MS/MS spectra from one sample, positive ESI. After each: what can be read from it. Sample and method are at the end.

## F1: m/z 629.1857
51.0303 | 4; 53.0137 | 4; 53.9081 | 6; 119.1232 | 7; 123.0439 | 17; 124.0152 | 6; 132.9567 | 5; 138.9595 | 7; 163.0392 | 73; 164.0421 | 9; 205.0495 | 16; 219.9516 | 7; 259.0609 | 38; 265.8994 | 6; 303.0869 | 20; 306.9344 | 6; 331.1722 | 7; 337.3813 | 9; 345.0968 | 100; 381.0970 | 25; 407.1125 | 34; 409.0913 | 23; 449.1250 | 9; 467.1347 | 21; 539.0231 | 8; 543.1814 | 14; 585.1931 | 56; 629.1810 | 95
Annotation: Not annotated. Observed at 301 s.

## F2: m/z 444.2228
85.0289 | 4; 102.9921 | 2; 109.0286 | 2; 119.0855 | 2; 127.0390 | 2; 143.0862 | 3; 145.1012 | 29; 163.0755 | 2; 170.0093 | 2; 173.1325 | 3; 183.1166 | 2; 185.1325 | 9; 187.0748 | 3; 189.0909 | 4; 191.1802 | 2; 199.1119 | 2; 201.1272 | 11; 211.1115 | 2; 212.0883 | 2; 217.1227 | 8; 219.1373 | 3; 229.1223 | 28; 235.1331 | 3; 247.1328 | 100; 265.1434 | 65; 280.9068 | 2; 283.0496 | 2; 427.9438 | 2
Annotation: C21H34NO9+; most likely C21H30O9 as [M+NH4]+. No structure assigned. Estimated probability 0.95. Observed at 294 s.
Fragment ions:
- 85.0289 C4H5O2+
- 145.1012 C11H13+
- 185.1325 C14H17+
- 189.0909 C12H13O2+
- 201.1272 C14H17O+
- 217.1227 C14H17O2+
- 229.1223 C15H17O2+
- 247.1328 C15H19O3+
- 265.1434 C15H21O4+

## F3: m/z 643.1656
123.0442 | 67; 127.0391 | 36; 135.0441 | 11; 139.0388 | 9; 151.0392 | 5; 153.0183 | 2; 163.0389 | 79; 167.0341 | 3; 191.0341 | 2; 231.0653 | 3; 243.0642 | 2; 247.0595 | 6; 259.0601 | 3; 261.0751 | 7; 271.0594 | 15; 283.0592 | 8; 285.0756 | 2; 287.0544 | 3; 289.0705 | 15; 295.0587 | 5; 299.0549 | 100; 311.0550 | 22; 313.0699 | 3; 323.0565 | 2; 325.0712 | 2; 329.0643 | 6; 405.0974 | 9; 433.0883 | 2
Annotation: C31H31O15+; most likely C31H30O15 as [M+H]+. No structure assigned. Estimated probability 0.96. Observed at 276 s.
Fragment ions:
- 123.0442 C7H7O2+
- 127.0391 C6H7O3+
- 135.0441 C8H7O2+
- 139.0388 C7H7O3+
- 151.0392 C8H7O3+
- 163.0389 C9H7O3+
- 247.0595 C13H11O5+
- 261.0751 C14H13O5+
- 271.0594 C15H11O5+
- 283.0592 C16H11O5+
- 289.0705 C15H13O6+
- 295.0587 C17H11O5+
- 299.0549 C16H11O6+
- 311.0550 C17H11O6+
- 329.0643 C17H13O7+
- 405.0974 C23H17O7+

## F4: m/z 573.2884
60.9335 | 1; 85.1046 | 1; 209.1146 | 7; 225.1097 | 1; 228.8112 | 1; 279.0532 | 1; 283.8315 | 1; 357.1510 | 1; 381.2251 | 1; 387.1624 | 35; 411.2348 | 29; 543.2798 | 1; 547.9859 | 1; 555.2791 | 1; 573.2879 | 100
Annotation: C26H46NaO12+; most likely C26H46O12 as [M+Na]+. No structure assigned. Estimated probability 0.98. Observed at 278 s.
Fragment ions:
- 209.1146 C10H18NaO3+
- 387.1624 C16H28NaO9+
- 411.2348 C20H36NaO7+
- 573.2879 C26H46NaO12+ precursor

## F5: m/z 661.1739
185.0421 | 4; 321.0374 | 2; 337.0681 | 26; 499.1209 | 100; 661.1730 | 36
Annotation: Ion formula C29H34NaO16+; adduct and structure open. Estimated probability 0.99. Observed at 293 s.
Fragment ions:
- 337.0681 C17H14NaO6+
- 499.1209 C23H24NaO11+
- 661.1730 C29H34NaO16+ precursor

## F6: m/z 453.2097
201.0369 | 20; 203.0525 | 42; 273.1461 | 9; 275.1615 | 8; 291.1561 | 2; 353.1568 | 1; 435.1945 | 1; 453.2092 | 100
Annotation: C21H34NaO9+; most likely C21H34O9 as [M+Na]+. No structure assigned. Class: Prenol lipids. Estimated probability 0.97. Observed at 280 s.
Fragment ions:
- 201.0369 C6H10NaO6+
- 203.0525 C6H12NaO6+
- 273.1461 C15H22NaO3+
- 275.1615 C15H24NaO3+
- 291.1561 C15H24NaO4+
- 453.2092 C21H34NaO9+ precursor

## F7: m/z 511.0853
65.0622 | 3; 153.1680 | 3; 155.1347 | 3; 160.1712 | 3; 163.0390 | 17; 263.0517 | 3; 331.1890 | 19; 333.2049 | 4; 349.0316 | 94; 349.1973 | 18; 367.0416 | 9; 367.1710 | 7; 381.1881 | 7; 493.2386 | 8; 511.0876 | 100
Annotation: Not annotated. Observed at 301 s.

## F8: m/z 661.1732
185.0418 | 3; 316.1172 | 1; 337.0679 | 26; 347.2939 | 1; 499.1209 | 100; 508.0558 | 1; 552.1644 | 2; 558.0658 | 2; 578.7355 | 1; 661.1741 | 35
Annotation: Ion formula C29H34NaO16+; adduct and structure open. Estimated probability 0.99. Observed at 295 s.
Fragment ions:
- 337.0679 C17H14NaO6+
- 499.1209 C23H24NaO11+
- 661.1741 C29H34NaO16+ precursor

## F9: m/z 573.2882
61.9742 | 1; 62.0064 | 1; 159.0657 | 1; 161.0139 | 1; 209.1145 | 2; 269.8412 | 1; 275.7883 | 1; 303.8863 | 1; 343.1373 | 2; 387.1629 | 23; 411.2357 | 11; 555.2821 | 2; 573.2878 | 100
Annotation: C26H46NaO12+; most likely C26H46O12 as [M+Na]+. No structure assigned. Estimated probability 0.95. Observed at 281 s.
Fragment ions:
- 159.0657 C7H11O4+
- 209.1145 C10H18NaO3+
- 411.2357 C20H36NaO7+
- 573.2878 C26H46NaO12+ precursor

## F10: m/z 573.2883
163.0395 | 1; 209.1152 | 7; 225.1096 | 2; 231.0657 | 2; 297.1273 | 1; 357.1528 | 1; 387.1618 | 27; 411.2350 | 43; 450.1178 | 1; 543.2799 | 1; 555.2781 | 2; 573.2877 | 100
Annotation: C26H46NaO12+; most likely C26H46O12 as [M+Na]+. No structure assigned. Estimated probability 0.98. Observed at 280 s.
Fragment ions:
- 209.1152 C10H18NaO3+
- 225.1096 C10H18NaO4+
- 231.0657 C13H11O4+
- 387.1618 C16H28NaO9+
- 411.2350 C20H36NaO7+
- 573.2877 C26H46NaO12+ precursor

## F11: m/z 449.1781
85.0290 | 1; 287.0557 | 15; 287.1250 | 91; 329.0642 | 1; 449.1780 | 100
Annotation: C21H30NaO9+; most likely C21H30O9 as [M+Na]+. No structure assigned. Estimated probability 0.99. Observed at 278 s.
Fragment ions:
- 287.1250 C15H20NaO4+
- 449.1780 C21H30NaO9+ precursor

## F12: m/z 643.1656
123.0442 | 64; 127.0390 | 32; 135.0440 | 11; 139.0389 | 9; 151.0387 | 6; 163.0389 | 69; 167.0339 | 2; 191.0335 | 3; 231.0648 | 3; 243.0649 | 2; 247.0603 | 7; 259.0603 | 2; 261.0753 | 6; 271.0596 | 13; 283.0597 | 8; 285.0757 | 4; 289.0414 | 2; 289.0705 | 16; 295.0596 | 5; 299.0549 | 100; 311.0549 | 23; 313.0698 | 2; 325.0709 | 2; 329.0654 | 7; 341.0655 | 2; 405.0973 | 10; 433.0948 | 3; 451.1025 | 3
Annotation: C31H31O15+; most likely C31H30O15 as [M+H]+. No structure assigned. Estimated probability 0.96. Observed at 277 s.
Fragment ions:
- 123.0442 C7H7O2+
- 127.0390 C6H7O3+
- 135.0440 C8H7O2+
- 139.0389 C7H7O3+
- 151.0387 C8H7O3+
- 163.0389 C9H7O3+
- 247.0603 C13H11O5+
- 261.0753 C14H13O5+
- 271.0596 C15H11O5+
- 283.0597 C16H11O5+
- 289.0705 C15H13O6+
- 295.0596 C17H11O5+
- 299.0549 C16H11O6+
- 311.0549 C17H11O6+
- 329.0654 C17H13O7+
- 405.0973 C23H17O7+

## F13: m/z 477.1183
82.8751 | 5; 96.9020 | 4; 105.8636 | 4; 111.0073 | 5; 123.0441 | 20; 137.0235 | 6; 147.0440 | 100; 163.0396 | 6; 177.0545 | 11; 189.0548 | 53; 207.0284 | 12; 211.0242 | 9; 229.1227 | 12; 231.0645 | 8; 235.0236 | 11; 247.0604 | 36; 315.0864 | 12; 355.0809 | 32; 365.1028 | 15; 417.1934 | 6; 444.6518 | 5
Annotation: C26H21O9+; most likely C26H20O9 as [M+H]+. No structure assigned. Estimated probability 0.98. Observed at 286 s.
Fragment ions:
- 111.0073 C5H3O3+
- 123.0441 C7H7O2+
- 137.0235 C7H5O3+
- 147.0440 C9H7O2+
- 163.0396 C9H7O3+
- 177.0545 C10H9O3+
- 189.0548 C11H9O3+
- 207.0284 C10H7O5+
- 211.0242 C9H7O6+
- 231.0645 C13H11O4+
- 235.0236 C11H7O6+
- 247.0604 C13H11O5+
- 315.0864 C17H15O6+
- 355.0809 C19H15O7+
- 365.1028 C21H17O6+

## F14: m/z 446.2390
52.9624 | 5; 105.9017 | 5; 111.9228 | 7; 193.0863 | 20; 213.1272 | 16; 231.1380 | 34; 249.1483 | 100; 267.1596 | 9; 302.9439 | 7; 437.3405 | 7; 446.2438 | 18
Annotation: C21H36NO9+; most likely C21H32O9 as [M+NH4]+. No structure assigned. Estimated probability 0.98. Observed at 302 s.
Fragment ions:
- 193.0863 C11H13O3+
- 213.1272 C15H17O+
- 231.1380 C15H19O2+
- 249.1483 C15H21O3+
- 267.1596 C15H23O4+

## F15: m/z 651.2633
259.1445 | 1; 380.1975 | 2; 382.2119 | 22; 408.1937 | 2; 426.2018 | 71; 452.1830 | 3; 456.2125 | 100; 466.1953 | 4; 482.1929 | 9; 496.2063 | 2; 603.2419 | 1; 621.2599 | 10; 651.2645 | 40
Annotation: Unknown. Observed at 285 s.

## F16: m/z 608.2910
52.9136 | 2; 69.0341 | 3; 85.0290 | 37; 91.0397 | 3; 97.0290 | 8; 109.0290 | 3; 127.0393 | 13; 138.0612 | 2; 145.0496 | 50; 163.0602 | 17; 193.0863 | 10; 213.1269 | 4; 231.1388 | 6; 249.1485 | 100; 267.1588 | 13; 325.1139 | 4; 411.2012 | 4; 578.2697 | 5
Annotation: C27H46NO14+; most likely C27H42O14 as [M+NH4]+. No structure assigned. Estimated probability 0.99. Observed at 276 s.
Fragment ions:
- 85.0290 C4H5O2+
- 97.0290 C5H5O2+
- 127.0393 C6H7O3+
- 145.0496 C6H9O4+
- 163.0602 C6H11O5+
- 193.0863 C11H13O3+
- 213.1269 C15H17O+
- 231.1388 C15H19O2+
- 249.1485 C15H21O3+
- 267.1588 C15H23O4+
- 325.1139 C12H21O10+
- 411.2012 C21H31O8+

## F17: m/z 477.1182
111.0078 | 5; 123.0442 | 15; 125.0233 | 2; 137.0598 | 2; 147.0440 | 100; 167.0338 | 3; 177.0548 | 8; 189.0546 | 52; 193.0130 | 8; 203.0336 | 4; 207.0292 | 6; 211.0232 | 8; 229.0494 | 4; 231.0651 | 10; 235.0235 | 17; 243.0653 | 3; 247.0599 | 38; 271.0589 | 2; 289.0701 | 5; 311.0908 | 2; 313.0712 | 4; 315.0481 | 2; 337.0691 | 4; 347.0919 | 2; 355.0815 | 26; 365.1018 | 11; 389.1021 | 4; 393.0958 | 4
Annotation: C26H21O9+; most likely C26H20O9 as [M+H]+. No structure assigned. Estimated probability 0.99. Observed at 284 s.
Fragment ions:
- 111.0078 C5H3O3+
- 123.0442 C7H7O2+
- 147.0440 C9H7O2+
- 177.0548 C10H9O3+
- 189.0546 C11H9O3+
- 193.0130 C9H5O5+
- 207.0292 C10H7O5+
- 211.0232 C9H7O6+
- 231.0651 C13H11O4+
- 235.0235 C11H7O6+
- 247.0599 C13H11O5+
- 289.0701 C15H13O6+
- 337.0691 C19H13O6+
- 355.0815 C19H15O7+
- 365.1018 C21H17O6+

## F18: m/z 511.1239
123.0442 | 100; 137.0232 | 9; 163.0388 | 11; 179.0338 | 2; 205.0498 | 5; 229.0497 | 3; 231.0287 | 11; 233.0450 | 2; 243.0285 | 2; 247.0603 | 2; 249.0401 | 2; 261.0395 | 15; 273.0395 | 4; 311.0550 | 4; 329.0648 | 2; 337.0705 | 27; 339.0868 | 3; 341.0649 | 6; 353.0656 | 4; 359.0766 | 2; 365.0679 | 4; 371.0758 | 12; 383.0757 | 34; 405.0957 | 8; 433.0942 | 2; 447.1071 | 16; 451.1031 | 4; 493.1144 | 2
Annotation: Ion formula C26H23O11+; adduct and structure open. Estimated probability 0.99. Observed at 308 s.
Fragment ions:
- 123.0442 C7H7O2+
- 137.0232 C7H5O3+
- 163.0388 C9H7O3+
- 205.0498 C11H9O4+
- 231.0287 C12H7O5+
- 261.0395 C13H9O6+
- 337.0705 C19H13O6+
- 341.0649 C18H13O7+
- 371.0758 C19H15O8+
- 383.0757 C20H15O8+
- 405.0957 C23H17O7+
- 447.1071 C25H19O8+ (CH2O2 + H2O lost)
- 451.1031 C24H19O9+ (C2H4O2 lost)

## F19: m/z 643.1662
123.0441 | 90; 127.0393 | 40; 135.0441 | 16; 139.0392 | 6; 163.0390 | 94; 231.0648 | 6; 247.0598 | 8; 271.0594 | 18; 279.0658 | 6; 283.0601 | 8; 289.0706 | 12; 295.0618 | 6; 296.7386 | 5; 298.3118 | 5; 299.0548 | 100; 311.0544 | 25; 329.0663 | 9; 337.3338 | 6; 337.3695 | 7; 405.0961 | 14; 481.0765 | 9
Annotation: C31H31O15+; most likely C31H30O15 as [M+H]+. No structure assigned. Estimated probability 0.96. Observed at 278 s.
Fragment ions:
- 123.0441 C7H7O2+
- 127.0393 C6H7O3+
- 135.0441 C8H7O2+
- 139.0392 C7H7O3+
- 163.0390 C9H7O3+
- 231.0648 C13H11O4+
- 247.0598 C13H11O5+
- 271.0594 C15H11O5+
- 279.0658 C17H11O4+
- 283.0601 C16H11O5+
- 289.0706 C15H13O6+
- 299.0548 C16H11O6+
- 311.0544 C17H11O6+
- 329.0663 C17H13O7+
- 405.0961 C23H17O7+
- 481.0765 C24H17O11+

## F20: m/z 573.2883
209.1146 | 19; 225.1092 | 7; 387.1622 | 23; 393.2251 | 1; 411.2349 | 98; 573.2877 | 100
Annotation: C26H46NaO12+; most likely C26H46O12 as [M+Na]+. No structure assigned. Estimated probability 0.98. Observed at 279 s.
Fragment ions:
- 209.1146 C10H18NaO3+
- 225.1092 C10H18NaO4+
- 387.1622 C16H28NaO9+
- 411.2349 C20H36NaO7+
- 573.2877 C26H46NaO12+ precursor

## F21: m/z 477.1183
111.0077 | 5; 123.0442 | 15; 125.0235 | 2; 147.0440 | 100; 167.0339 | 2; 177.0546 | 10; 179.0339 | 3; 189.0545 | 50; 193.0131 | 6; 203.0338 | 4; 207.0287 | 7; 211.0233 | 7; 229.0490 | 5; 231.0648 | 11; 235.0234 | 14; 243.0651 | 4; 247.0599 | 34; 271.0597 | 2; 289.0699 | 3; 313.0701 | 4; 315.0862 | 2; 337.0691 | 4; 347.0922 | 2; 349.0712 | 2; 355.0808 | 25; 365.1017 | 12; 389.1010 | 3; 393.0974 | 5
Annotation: C26H21O9+; most likely C26H20O9 as [M+H]+. No structure assigned. Estimated probability 0.99. Observed at 285 s.
Fragment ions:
- 111.0077 C5H3O3+
- 123.0442 C7H7O2+
- 147.0440 C9H7O2+
- 177.0546 C10H9O3+
- 189.0545 C11H9O3+
- 193.0131 C9H5O5+
- 203.0338 C11H7O4+
- 207.0287 C10H7O5+
- 211.0233 C9H7O6+
- 229.0490 C13H9O4+
- 231.0648 C13H11O4+
- 235.0234 C11H7O6+
- 247.0599 C13H11O5+
- 355.0808 C19H15O7+
- 365.1017 C21H17O6+
- 393.0974 C22H17O7+ (C4H4O2 lost)

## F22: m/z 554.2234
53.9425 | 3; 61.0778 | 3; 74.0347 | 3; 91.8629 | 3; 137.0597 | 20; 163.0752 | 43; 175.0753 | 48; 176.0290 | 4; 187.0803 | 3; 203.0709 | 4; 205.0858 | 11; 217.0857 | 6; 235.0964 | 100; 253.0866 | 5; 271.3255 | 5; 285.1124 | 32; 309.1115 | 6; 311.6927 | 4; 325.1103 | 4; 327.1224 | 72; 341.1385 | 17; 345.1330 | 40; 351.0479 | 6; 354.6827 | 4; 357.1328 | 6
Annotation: C26H36NO12+; most likely C26H32O12 as [M+NH4]+. No structure assigned. Estimated probability 0.99. Observed at 287 s.
Possible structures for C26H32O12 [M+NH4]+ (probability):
- 0.08 COc1cc(C2Oc3c(OC)cc(CCC(=O)O)cc3C2COC2OC(CO)C(O)C(O)C2O)ccc1O (in silico)
- 0.06 1-Hydroxypinoresinol 1-O-glucoside, COc1cc(C2OCC3(OC4OC(CO)C(O)C(O)C4O)C(c4ccc(O)c(OC)c4)OCC23)ccc1O
- 0.86 something else
Fragment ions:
- 137.0597 C8H9O2+
- 163.0752 C10H11O2+
- 175.0753 C11H11O2+
- 203.0709 C12H11O3+
- 205.0858 C12H13O3+
- 217.0857 C13H13O3+
- 235.0964 C13H15O4+
- 253.0866 C16H13O3+
- 285.1124 C17H17O4+
- 327.1224 C19H19O5+
- 341.1385 C20H21O5+
- 345.1330 C19H21O6+
- 357.1328 C20H21O6+

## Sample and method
Organism: Neoblechnum brasiliense
MS platform: Orbitrap Fusion
Run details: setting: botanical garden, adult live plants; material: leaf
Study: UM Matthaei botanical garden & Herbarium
